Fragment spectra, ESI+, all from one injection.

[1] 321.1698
{"peaks": {"117.0541": [48, "C5H9O3+"],"138.0906": 8,"147.0431": [8, "C9H7O2+"],"150.0545": 22,"164.0699": 9,"175.1113": [9, "C12H15O+"],"177.0541": [47, "C10H9O3+"],"196.1328": 23,"205.1218": [32, "C13H17O2+"],"215.1056": [9, "C14H15O2+"],"219.1368": [17, "C14H19O2+"],"229.1215": [11, "C15H17O2+ (C3H8O3 lost)"],"237.0748": [13, "C12H13O5+ (C6H12 lost)"],"243.1373": [10, "C16H19O2+ (C2H6O3 lost)"],"244.1331": 9,"247.1678": [8, "C16H23O2+ (C2H2O3 lost)"],"261.1477": [100, "C16H21O3+ (C2H4O2 lost)"],"261.1848": 11,"271.1675": 12,"272.1276": 24,"275.1274": [8, "C16H19O4+ (C2H6O lost)"],"275.1624": [12, "C17H23O3+ (CH2O2 lost)"],"289.1517": 53,"289.1790": 28,"303.1260": 8,"303.1585": [13, "C18H23O4+ (H2O lost)"],"303.1939": 11,"321.1680": [88, "C18H25O5+ (precursor)"]}}
Assignment: Composition C18H25O5+; not identified further. Estimated probability 0.97. tR 24 s.

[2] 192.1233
{"peaks": {"86.0595": [1, "C4H8NO+"],"88.0751": [1, "C4H10NO+"],"98.0961": [2, "C6H12N+ (C2H6O4 lost)"],"116.1066": [6, "C6H14NO+ (C2H4O3 lost)"],"118.0858": [21, "C5H12NO2+ (C3H6O2 lost)"],"119.0487": 2,"122.0595": [2, "C7H8NO+ (CH10O3 lost)"],"128.0701": [1, "C6H10NO2+ (C2H8O2 lost)"],"132.0648": [3, "C5H10NO3+ (C3H8O lost)"],"132.1015": [3, "C6H14NO2+ (C2H4O2 lost)"],"146.0263": 2,"146.0594": 3,"146.0807": [4, "C6H12NO3+ (C2H6O lost)"],"148.0968": [1, "C6H14NO3+ (C2H4O lost)"],"156.1382": 1,"160.0499": 1,"160.0963": [1, "C7H14NO3+ (CH4O lost)"],"164.0699": 2,"164.0810": 2,"164.1065": 6,"174.0544": 1,"174.0749": 1,"174.0904": 2,"174.1124": [2, "C8H16NO3+ (H2O lost)"],"174.1484": 13,"174.9566": 1,"186.9579": 2,"192.1234": [100, "C8H18NO4+ (precursor)"]}}
Assignment: Composition C8H18NO4+; not identified further. Estimated probability 0.99. tR 38 s.

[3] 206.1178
{"peaks": {"145.1006": 1,"146.0595": [18, "C9H8NO+ (C3H8O lost)"],"146.1042": 2,"160.0751": [1, "C10H10NO+ (C2H6O lost)"],"160.1112": 1,"174.0542": 2,"178.0489": 1,"178.0839": 1,"188.0694": 1,"188.1050": 2,"192.0646": 1,"196.0047": 1,"206.1164": [100, "C12H16NO2+ (precursor)"]}}
Assignment: Composition C12H16NO2+; not identified further. Estimated probability 0.98. tR 84 s.

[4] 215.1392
{"peaks": {"86.0959": [57, "C5H12N+"],"116.0701": [6, "C5H10NO2+ (C5H9NO lost)"],"130.0493": [5, "C5H8NO3+ (C5H11N lost)"],"139.0722": 7,"169.1330": [9, "C9H17N2O+ (CH2O2 lost)"],"198.1119": [100, "C10H16NO3+ (NH3 lost)"],"215.1388": [60, "C10H19N2O3+ (precursor)"]}}
Assignment: Composition C10H19N2O3+; not identified further. Class: Carboxylic acids and derivatives. Estimated probability 1.00. tR 108 s.

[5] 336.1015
{"peaks": {"122.0595": [48, "C7H8NO+"],"149.0704": [7, "C8H9N2O+"],"160.0421": [4, "C6H10NO2S+"],"160.0751": [6, "C10H10NO+"],"177.0652": [3, "C9H9N2O2+"],"187.0530": [2, "C7H11N2O2S+"],"202.0637": [3, "C7H12N3O2S+"],"236.0483": [3, "C10H10N3O2S+"],"242.0586": [5, "C9H12N3O3S+ (C6H6O lost)"],"245.0733": [9, "C13H13N2OS+ (C2H5NO3 lost)"],"262.0798": 2,"273.0681": [16, "C14H13N2O2S+ (CH5NO2 lost)"],"275.0836": [13, "C14H15N2O2S+ (CH3NO2 lost)"],"291.0791": [5, "C14H15N2O3S+ (CH3NO lost)"],"318.1014": 2,"318.1343": 2,"319.0735": [38, "C15H15N2O4S+ (NH3 lost)"],"336.0996": [100, "C15H18N3O4S+ (precursor)"]}}
Assignment: Ion C15H18N3O4S+, likely [M+H]+ of C15H17N3O4S; structure open. Estimated probability 0.82. tR 111 s.

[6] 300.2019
{"peaks": {"85.0278": [6, "C4H5O2+"],"89.0592": [86, "C4H9O2+"],"94.0643": 6,"107.0694": [8, "C4H11O3+"],"115.0744": [8, "C6H11O2+"],"133.0854": [100, "C6H13O3+"],"136.0612": 16,"138.0912": 27,"144.0643": 6,"151.0612": 5,"151.0956": [6, "C6H15O4+"],"152.0655": 7,"154.0850": [6, "C8H12NO2+"],"156.1007": [8, "C8H14NO2+"],"176.0912": 7,"177.1117": 26,"195.1219": [6, "C8H19O5+"],"199.0957": 6,"229.1167": 7,"239.1476": [9, "C10H23O6+ (C2H7NO lost)"],"240.1221": 7,"254.1844": 5,"261.1198": 6,"264.1237": 6,"282.0916": 6,"282.1374": 15,"282.1690": 15,"283.1742": [56, "C12H27O7+ (NH3 lost)"]}}
Assignment: Composition C12H30NO7+; not identified further. Class: Organooxygen compounds. Estimated probability 1.00. tR 135 s.

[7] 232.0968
{"peaks": {"81.0330": [8, "C5H5O+"],"144.0803": [38, "C10H10N+ (C3H4O3 lost)"],"158.0959": 2,"159.0993": 4,"160.0751": [6, "C10H10NO+ (C3H4O2 lost)"],"168.0802": [8, "C12H10N+ (CH2O2 + H2O lost)"],"170.0959": [4, "C12H12N+ (CH2O3 lost)"],"172.0751": [62, "C11H10NO+ (C2H4O2 lost)"],"186.0904": [4, "C12H12NO+ (CH2O2 lost)"],"188.0699": [8, "C11H10NO2+ (C2H4O lost)"],"188.1053": 2,"189.0740": 2,"190.0855": [3, "C11H12NO2+ (C2H2O lost)"],"196.0751": [11, "C13H10NO+ (2 H2O lost)"],"202.0857": [6, "C12H12NO2+ (CH2O lost)"],"214.0493": 16,"214.0856": [41, "C13H12NO2+ (H2O lost)"],"215.0899": 2,"232.0961": [100, "C13H14NO3+ (precursor)"]}}
Assignment: Composition C13H14NO3+; not identified further. Estimated probability 0.99. tR 146 s.

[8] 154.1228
{"peaks": {"109.1007": [1, "C8H13+ (CH3NO lost)"],"119.0851": [2, "C9H11+ (H2O + NH3 lost)"],"126.0911": [1, "C7H12NO+ (C2H4 lost)"],"126.1274": 1,"136.1118": [1, "C9H14N+ (H2O lost)"],"137.0957": [16, "C9H13O+ (NH3 lost)"],"154.1221": [100, "C9H16NO+ (precursor)"]}}
Assignment: Composition C9H16NO+; not identified further. Estimated probability 1.00. tR 149 s.

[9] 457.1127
{"peaks": {"81.0331": [7, "C5H5O+"],"84.0796": [3, "C5H10N+"],"98.9836": [4, "H4O4P+"],"99.0435": [7, "C5H7O2+"],"117.0542": [16, "C5H9O3+"],"128.0705": 4,"142.1220": 7,"232.1538": 5,"234.1331": 11,"235.1354": 4,"243.0872": [50, "C12H11N4O2+"],"278.1590": 17,"279.1623": 6,"285.0954": 4,"306.1535": 9,"307.1595": 4,"323.1154": 5,"341.1237": [21, "C15H22N2O5P+"],"359.1341": [100, "C17H19N4O5+ (H3PO4 lost)"],"377.1442": [14, "C17H21N4O6+ (HPO3 lost)"],"393.1771": 7,"396.0941": [17, "C16H19N3O7P+ (CH3NO2 lost)"],"410.2381": 18,"411.2412": 11,"414.1051": [21, "C16H21N3O8P+ (HNCO lost)"],"421.0895": [13, "C17H18N4O7P+ (2 H2O lost)"],"439.1003": [79, "C17H20N4O8P+ (H2O lost)"],"457.1090": [14, "C17H22N4O9P+ (precursor)"]}}
Assignment: [M+H]+ of C17H21N4O9P. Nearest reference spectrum flavin mononucleotide, C(C(O)C(O)C(O)COP(=O)(O)O)n1c2nc(=O)[nH]c(=O)c-2nc2cc(C)c(C)cc21; the fit is partial, so an isomer is as likely. Class: Nucleosides, nucleotides, and analogues / Flavin nucleotides. tR 169 s.

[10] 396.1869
{"peaks": {"117.0542": [18, "C5H9O3+"],"128.0702": [10, "C6H10NO2+"],"174.1121": [5, "C8H16NO3+"],"190.1070": [34, "C8H16NO4+"],"191.1105": 3,"218.1019": [100, "C9H16NO5+"],"218.1363": 9,"219.1053": 12,"234.1332": [20, "C10H20NO5+"],"262.1281": [40, "C11H20NO6+"],"263.1314": 5,"278.1596": 3,"306.1545": 8,"322.1854": [8, "C14H28NO7+ (C2H2O3 lost)"],"350.1803": [74, "C15H28NO8+ (CH2O2 lost)"],"351.1838": 16,"396.1828": [21, "C16H30NO10+ (precursor)"]}}
Assignment: Composition C16H30NO10+; not identified further. Class: Carboxylic acids and derivatives. Estimated probability 0.96. tR 171 s.

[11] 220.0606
{"peaks": {"192.0652": [49, "C10H10NO3+ (CO lost)"],"220.0601": [100, "C11H10NO4+ (precursor)"]}}
Assignment: Ion C11H10NO4+, likely [M+H]+ of C11H9NO4; structure open. Class: Quinolines and derivatives. Estimated probability 0.99. tR 191 s.
Possible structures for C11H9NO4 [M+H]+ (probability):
- 4-hydroxy-8-methoxyquinoline-2-carboxylic acid, COc1cccc2c(O)cc(C(=O)O)nc12: 42%
- COc1cc(C(=O)O)nc2c(O)cccc12: 4%
- 7-Methoxy-4-oxo-1,4-dihydroquinoline-2-carboxylic acid, COc1ccc2c(=O)cc(C(=O)O)[nH]c2c1: 4%
- 6-Methoxykynurenic acid, COc1ccc2[nH]c(C(=O)O)cc(=O)c2c1: 3%
- not listed: 47%

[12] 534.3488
{"peaks": {"87.0435": [7, "C4H7O2+"],"89.0591": [60, "C4H9O2+"],"101.0591": [12, "C5H9O2+"],"107.0696": 5,"131.0703": [3, "C6H11O3+"],"133.0854": [100, "C6H13O3+"],"134.0887": 5,"145.0854": [21, "C7H13O3+"],"151.0953": 4,"177.1115": [20, "C8H17O4+"],"189.1116": [4, "C9H17O4+"],"193.1580": 4,"195.1224": 6,"210.1845": 7,"239.1484": 4,"251.1472": 3}}
Assignment: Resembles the [M+NH4]+ spectrum of undecaethylene glycol (OCCOCCOCCOCCOCCOCCOCCOCCOCCOCCOCCO, m/z 520.3328); the precursor differs by +CH2. Formula C23H48O12, [M+NH4]+. Treat the relationship as a lead only. tR 205 s.

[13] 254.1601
{"peaks": {"59.0487": [6, "C3H7O+"],"103.0748": [46, "C5H11O2+"],"117.0540": [100, "C5H9O3+"],"161.0804": 4,"236.0371": 6,"237.1324": [7, "C10H21O6+ (NH3 lost)"]}}
Assignment: Composition C10H24NO6+; not identified further. Class: Carboxylic acids and derivatives. Estimated probability 1.00. tR 213 s.

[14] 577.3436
{"peaks": {"87.0436": [11, "C4H7O2+"],"89.0592": [92, "C4H9O2+"],"90.0625": 4,"101.0592": [14, "C5H9O2+"],"107.0698": [7, "C4H11O3+"],"131.0696": 4,"133.0854": [100, "C6H13O3+"],"134.0887": 8,"145.0854": [11, "C7H13O3+"],"177.1116": [17, "C8H17O4+"]}}
Assignment: Composition C25H53O14+; not identified further. Estimated probability 0.95. tR 227 s.

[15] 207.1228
{"peaks": {"59.0487": [9, "C3H7O+"],"73.0643": [7, "C4H9O+"],"103.0748": [12, "C5H11O2+"],"117.0540": [100, "C5H9O3+ (C4H10O2 lost)"],"133.1003": 4,"147.0797": 5,"147.1161": 4,"161.0954": 4,"179.1054": 6,"189.0540": 4,"189.0909": 3}}
Assignment: Ion C9H19O5+, likely [M+H]+ of C9H18O5; structure open. Estimated probability 0.99. tR 234 s.
Possible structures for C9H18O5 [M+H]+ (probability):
- methyl 2-[2-(2-ethoxyethoxy)ethoxy]acetate, CCOCCOCCOCC(=O)OC: 10%
- not listed: 90%

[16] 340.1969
{"peaks": {"101.0592": [9, "C5H9O2+"],"103.0749": [6, "C5H11O2+"],"117.0541": [100, "C5H9O3+"],"118.0574": 5,"161.0803": [9, "C7H13O4+"],"263.1471": 4,"340.1919": [19, "C14H30NO8+ (precursor)"]}}
Assignment: Ion C14H30NO8+, likely [M+NH4]+ of C14H26O8; structure open. Estimated probability 0.95. tR 238 s.
Possible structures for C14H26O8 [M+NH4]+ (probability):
- CCOC(=O)CCOCCOCCOCCOCCC(=O)O: 20%
- CCOC(=O)CCOCCOCCOCCOCC(=O)OC: 13%
- not listed: 67%

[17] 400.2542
{"peaks": {"87.0435": [100, "C4H7O2+"],"88.0468": 4,"89.0591": [15, "C4H9O2+"],"95.0486": 3,"113.0592": [15, "C6H9O2+"],"117.0905": 4,"131.0697": [27, "C6H11O3+"],"133.0854": [17, "C6H13O3+"],"157.0854": [6, "C8H13O3+"],"175.0959": [13, "C8H15O4+"],"177.1118": 4,"219.1223": [5, "C10H19O5+"],"259.1532": 6,"368.2267": [9, "C16H34NO8+ (CH4O lost)"],"400.2545": [7, "C17H38NO9+ (precursor)"]}}
Assignment: Ion C17H38NO9+, likely [M+NH4]+ of C17H34O9; structure open. Estimated probability 0.95. tR 253 s.
Possible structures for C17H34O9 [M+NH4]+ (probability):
- COCCOCCOCCOCCOCCOCCOCCC(=O)OC: 30%
- not listed: 70%

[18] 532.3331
{"peaks": {"59.0487": 3,"87.0436": [11, "C4H7O2+"],"89.0592": [58, "C4H9O2+"],"101.0592": [100, "C5H9O2+"],"102.0624": 3,"107.0697": 4,"113.0592": 12,"131.0698": [5, "C6H11O3+"],"133.0854": [58, "C6H13O3+"],"175.0960": [4, "C8H15O4+"],"177.1115": [11, "C8H17O4+"]}}
Assignment: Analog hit: undecaethylene glycol | OCCOCCOCCOCCOCCOCCOCCOCCOCCOCCOCCO | [M+NH4]+ | delta +12.0000 | +C. Ion C23H50NO12+, neutral C23H46O12. The scaffold is a hypothesis. tR 298 s.

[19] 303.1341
{"peaks": {"219.0217": 22,"229.1331": 4,"242.1757": 4,"243.1133": 4,"257.1278": [100, "C15H17N2O2+ (CH2O2 lost)"],"259.1433": 3,"275.1173": 6,"285.1227": [32, "C16H17N2O3+ (H2O lost)"],"285.2240": 3,"303.1367": 48}}
Assignment: Ion C16H19N2O4+, likely [M+H]+ of C16H18N2O4; structure open. Estimated probability 0.90. tR 309 s.
Possible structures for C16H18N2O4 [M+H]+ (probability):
- C=CC1=C(C)C(=CC2=C(C)C(CCC(=O)O)C(=O)N2)NC1=O: 10%
- CCC1=C(C)C(=O)NC1=CC1=NC(=O)C(CCC(=O)O)=C1C (in silico): 7%
- not listed: 83%

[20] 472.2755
{"peaks": {"59.0487": [5, "C3H7O+"],"101.0592": [42, "C5H9O2+"],"117.0541": [100, "C5H9O3+"],"118.0573": 4,"161.0803": [12, "C7H13O4+"]}}
Assignment: Ion C20H42NO11+, likely [M+NH4]+ of C20H38O11; structure open. Estimated probability 0.93. tR 330 s.
Possible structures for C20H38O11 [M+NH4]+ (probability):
- CCOC(=O)CCOCCOCCOCCOCCOCCOCCOCC(=O)OC: 12%
- COC(=O)COCCOCCOCCOCCOCCOCCOCCOCC(C)=O (in silico): 5%
- COC(=O)CCCOCCOCCOCCOCCOCCOCCOCC(=O)OC (in silico): 3%
- not listed: 80%

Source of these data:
Source given for the study: environmental samples
Mass spectrometer: LTQ Orbitrap Elite
Setting: river water (Tijuana River)
Material: seawater or river water
Site: Tijuana River
Latitude and longitude as deposited: 32.55 N, 117.08 W
Method: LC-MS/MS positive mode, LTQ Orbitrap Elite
Extract: PPL solid-phase extraction
Title: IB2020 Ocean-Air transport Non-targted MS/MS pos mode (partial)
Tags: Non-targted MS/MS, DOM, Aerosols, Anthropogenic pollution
